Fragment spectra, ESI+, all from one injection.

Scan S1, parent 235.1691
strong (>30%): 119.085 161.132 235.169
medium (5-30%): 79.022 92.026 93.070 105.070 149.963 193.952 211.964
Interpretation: Assigned ions: 161.132 C12H17+, 119.085 C9H11+, 105.070 C8H9+, 93.070 C7H9+. Composition C15H23O2+; not identified further.
Candidates for C15H22O2 [M+H]+, with the chance of each: ethyl 2-[4-(2-methylpropyl)phenyl]propanoate, CCOC(=O)C(C)c1ccc(CC(C)C)cc1: 0.18; not listed: 0.82

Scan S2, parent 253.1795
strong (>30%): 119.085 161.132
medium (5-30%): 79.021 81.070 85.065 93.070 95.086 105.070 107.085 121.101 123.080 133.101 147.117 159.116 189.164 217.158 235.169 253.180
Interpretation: Peaks explained: 235.169 C15H23O2+, 161.132 C12H17+, 119.085 C9H11+, 105.070 C8H9+. Composition C15H25O3+; not identified further.

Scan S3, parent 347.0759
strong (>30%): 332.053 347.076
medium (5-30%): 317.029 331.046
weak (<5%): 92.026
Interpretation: Fragments: 331.046 C16H11O8+, 317.029 C15H9O8+. C17H15O8+; most likely C17H14O8 as [M+H]+. No structure assigned. Class: Flavonoids.
Candidates for C17H14O8 [M+H]+, with the chance of each: Axillarin, COc1c(O)cc2oc(-c3ccc(O)c(O)c3)c(OC)c(=O)c2c1O: 0.14; 3',4',5,7-Tetrahydroxy-3,8-dimethoxyflavone, COc1c(-c2ccc(O)c(O)c2)oc2c(OC)c(O)cc(O)c2c1=O: 0.05; not listed: 0.81

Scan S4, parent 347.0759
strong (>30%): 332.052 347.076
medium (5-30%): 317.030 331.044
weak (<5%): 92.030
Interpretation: C17H15O8+; most likely C17H14O8 as [M+H]+. No structure assigned. Class: Flavonoids.
Candidates for C17H14O8 [M+H]+, with the chance of each: Axillarin, COc1c(O)cc2oc(-c3ccc(O)c(O)c3)c(OC)c(=O)c2c1O: 0.14; 3',4',5,7-Tetrahydroxy-3,8-dimethoxyflavone, COc1c(-c2ccc(O)c(O)c2)oc2c(OC)c(O)cc(O)c2c1=O: 0.05; not listed: 0.81

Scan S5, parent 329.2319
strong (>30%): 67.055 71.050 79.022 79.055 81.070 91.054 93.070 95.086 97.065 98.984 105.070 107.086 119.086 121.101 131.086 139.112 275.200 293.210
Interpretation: Fragments: 275.200 C18H27O2+, 93.070 C7H9+. Composition C18H33O5+; not identified further.

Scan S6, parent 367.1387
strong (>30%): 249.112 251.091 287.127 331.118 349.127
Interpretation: Peaks explained: 349.127 C18H21O7+, 331.118 C18H19O6+, 287.127 C17H19O4+, 251.091 C13H15O5+. Composition C18H23O8+; not identified further.

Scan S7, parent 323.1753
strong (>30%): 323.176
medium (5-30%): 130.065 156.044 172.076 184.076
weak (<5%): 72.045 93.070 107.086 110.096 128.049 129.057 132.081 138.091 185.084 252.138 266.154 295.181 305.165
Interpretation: Fragments: 172.076 C11H10NO+, 156.044 C10H6NO+, 130.065 C9H8N+. Best formula C20H22N2O2 as [M+H]+; not identified further.

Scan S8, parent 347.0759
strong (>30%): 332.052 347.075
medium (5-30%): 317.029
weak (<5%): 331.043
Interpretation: C17H15O8+; most likely C17H14O8 as [M+H]+. No structure assigned. Class: Flavonoids.
Candidates for C17H14O8 [M+H]+, with the chance of each: Axillarin, COc1c(O)cc2oc(-c3ccc(O)c(O)c3)c(OC)c(=O)c2c1O: 0.14; 3',4',5,7-Tetrahydroxy-3,8-dimethoxyflavone, COc1c(-c2ccc(O)c(O)c2)oc2c(OC)c(O)cc(O)c2c1=O: 0.05; not listed: 0.81
